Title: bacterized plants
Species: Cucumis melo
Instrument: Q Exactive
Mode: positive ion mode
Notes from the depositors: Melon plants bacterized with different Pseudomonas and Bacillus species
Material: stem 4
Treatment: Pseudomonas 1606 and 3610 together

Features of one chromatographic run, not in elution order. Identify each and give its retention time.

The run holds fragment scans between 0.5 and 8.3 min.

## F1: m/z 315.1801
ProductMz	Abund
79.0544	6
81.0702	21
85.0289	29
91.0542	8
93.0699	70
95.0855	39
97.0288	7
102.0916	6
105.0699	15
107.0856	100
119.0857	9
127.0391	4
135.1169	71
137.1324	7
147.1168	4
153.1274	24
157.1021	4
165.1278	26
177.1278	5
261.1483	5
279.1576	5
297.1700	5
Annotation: Ion formula C16H27O6+; adduct and structure open. Estimated probability 0.99. tR 2.2 min.
Peaks: m/z 297.1700 C16H25O5+; m/z 261.1483 C16H21O3+; m/z 177.1278 C12H17O+; m/z 165.1278 C11H17O+; m/z 157.1021 C12H13+; m/z 153.1274 C10H17O+; m/z 147.1168 C11H15+; m/z 137.1324 C10H17+; m/z 135.1169 C10H15+; m/z 127.0391 C6H7O3+; m/z 119.0857 C9H11+; m/z 107.0856 C8H11+; m/z 105.0699 C8H9+; m/z 97.0288 C5H5O2+; m/z 95.0855 C7H11+; m/z 93.0699 C7H9+; m/z 91.0542 C7H7+; m/z 85.0289 C4H5O2+; m/z 81.0702 C6H9+; m/z 79.0544 C6H7+

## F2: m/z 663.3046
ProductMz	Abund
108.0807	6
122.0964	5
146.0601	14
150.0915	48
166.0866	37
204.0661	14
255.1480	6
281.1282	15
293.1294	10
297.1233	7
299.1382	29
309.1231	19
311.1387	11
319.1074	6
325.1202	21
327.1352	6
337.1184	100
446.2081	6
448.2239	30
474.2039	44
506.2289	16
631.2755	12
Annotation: C35H43N4O9+; most likely C35H42N4O9 as [M+H]+. No structure assigned. Class: Tetrapyrroles and derivatives. Estimated probability 0.96. tR 3.6 min.
Peaks: m/z 631.2755 C34H39N4O8+; m/z 506.2289 C28H32N3O6+; m/z 474.2039 C27H28N3O5+; m/z 448.2239 C26H30N3O4+; m/z 446.2081 C26H28N3O4+; m/z 337.1184 C19H17N2O4+; m/z 327.1352 C18H19N2O4+; m/z 325.1202 C21H15N3O+•; m/z 319.1074 C19H15N2O3+; m/z 311.1387 C18H19N2O3+; m/z 309.1231 C18H17N2O3+; m/z 299.1382 C17H19N2O3+; m/z 297.1233 C17H17N2O3+; m/z 293.1294 C18H17N2O2+; m/z 281.1282 C17H17N2O2+; m/z 204.0661 C11H10NO3+; m/z 166.0866 C9H12NO2+; m/z 150.0915 C9H12NO+; m/z 146.0601 C9H8NO+; m/z 122.0964 C8H12N+; m/z 108.0807 C7H10N+
Ranked candidates for C35H42N4O9 [M+H]+: CCc1c(Cc2[nH]c3c(c2C)C(=O)C(C(=O)OC)C3c2[nH]c(CC3NC(=O)C(C(O)CO)=C3C)c(C)c2CCC(=O)O)[nH]c(C=O)c1C (in silico) 0.06; COC(=O)C1C(=O)c2c([nH]c(Cc3[nH]c(C=O)c(C)c3CCO)c2C)C1c1[nH]c(CC2NC(=O)C(CCO)=C2C)c(C)c1CCC(=O)O (in silico) 0.05; CC(=O)CCc1c(C2c3[nH]c(Cc4[nH]c(C=O)c(C)c4CCO)c(C)c3C(=O)C2C(=O)O)[nH]c(CC2NC(=O)C(C(O)CO)=C2C)c1C 0.03; none of these 0.86

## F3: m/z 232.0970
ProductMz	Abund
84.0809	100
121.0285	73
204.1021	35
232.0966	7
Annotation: Ion formula C13H14NO3+; adduct and structure open. Estimated probability 0.99. tR 2.6 min.
Peaks: m/z 232.0966 precursor; m/z 204.1021 C12H14NO2+; m/z 121.0285 C7H5O2+; m/z 84.0809 C5H10N+
Ranked candidates for C13H15NO4 [M+H-H2O]+: 1-[(2-hydroxybenzoyl)amino]cyclopentane-1-carboxylic acid, O=C(NC1(C(=O)O)CCCC1)c1ccccc1O 0.26; none of these 0.74

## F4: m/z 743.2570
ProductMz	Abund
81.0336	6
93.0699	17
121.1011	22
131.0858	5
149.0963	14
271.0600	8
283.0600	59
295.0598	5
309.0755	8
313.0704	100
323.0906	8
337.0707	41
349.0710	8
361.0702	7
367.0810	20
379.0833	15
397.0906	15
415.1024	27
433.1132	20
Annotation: C37H43O16+; most likely C37H42O16 as [M+H]+. No structure assigned. Estimated probability 0.94. tR 3.5 min.
Peaks: m/z 433.1132 C21H21O10+; m/z 415.1024 C21H19O9+; m/z 397.0906 C21H17O8+; m/z 379.0833 C21H15O7+; m/z 367.0810 C20H15O7+; m/z 361.0702 C21H13O6+; m/z 349.0710 C20H13O6+; m/z 337.0707 C19H13O6+; m/z 323.0906 C19H15O5+; m/z 313.0704 C17H13O6+; m/z 309.0755 C18H13O5+; m/z 295.0598 C17H11O5+; m/z 283.0600 C16H11O5+; m/z 271.0600 C15H11O5+; m/z 149.0963 C10H13O+; m/z 131.0858 C10H11+; m/z 121.1011 C9H13+; m/z 93.0699 C7H9+; m/z 81.0336 C5H5O+

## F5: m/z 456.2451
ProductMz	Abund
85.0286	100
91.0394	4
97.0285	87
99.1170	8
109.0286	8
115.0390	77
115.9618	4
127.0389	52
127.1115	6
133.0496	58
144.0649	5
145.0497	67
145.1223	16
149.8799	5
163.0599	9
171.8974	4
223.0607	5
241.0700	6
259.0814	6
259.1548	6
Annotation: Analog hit: 3-Hexenylvicianoside | CCC=CCCOC1OC(COC2OCC(O)C(O)C2O)C(O)C(O)C1O | [M+NH4]+ | delta +44.0262 | +C2H4O. Likely C19H34O11, observed as [M+NH4]+. The formula is firmer than the structure. tR 2.8 min.
Peaks: m/z 259.1548 C13H23O5+; m/z 241.0700 C11H13O6+; m/z 223.0607 C11H11O5+; m/z 163.0599 C6H11O5+; m/z 145.1223 C8H17O2+; m/z 145.0497 C6H9O4+; m/z 133.0496 C5H9O4+; m/z 127.1115 C8H15O+; m/z 127.0389 C6H7O3+; m/z 115.0390 C5H7O3+; m/z 109.0286 C6H5O2+; m/z 97.0285 C5H5O2+; m/z 91.0394 C3H7O3+; m/z 85.0286 C4H5O2+

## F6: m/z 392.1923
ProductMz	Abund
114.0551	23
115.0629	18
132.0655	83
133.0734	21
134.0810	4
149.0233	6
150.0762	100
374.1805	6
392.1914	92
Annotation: Precursor ion composition C17H30NO9+; no structure assigned. tR 2.7 min.
Peaks: m/z 392.1914 precursor; m/z 374.1805 C17H28NO8+; m/z 150.0762 C5H12NO4+; m/z 149.0233 C8H5O3+; m/z 134.0810 C5H12NO3+; m/z 132.0655 C5H10NO3+; m/z 114.0551 C5H8NO2+
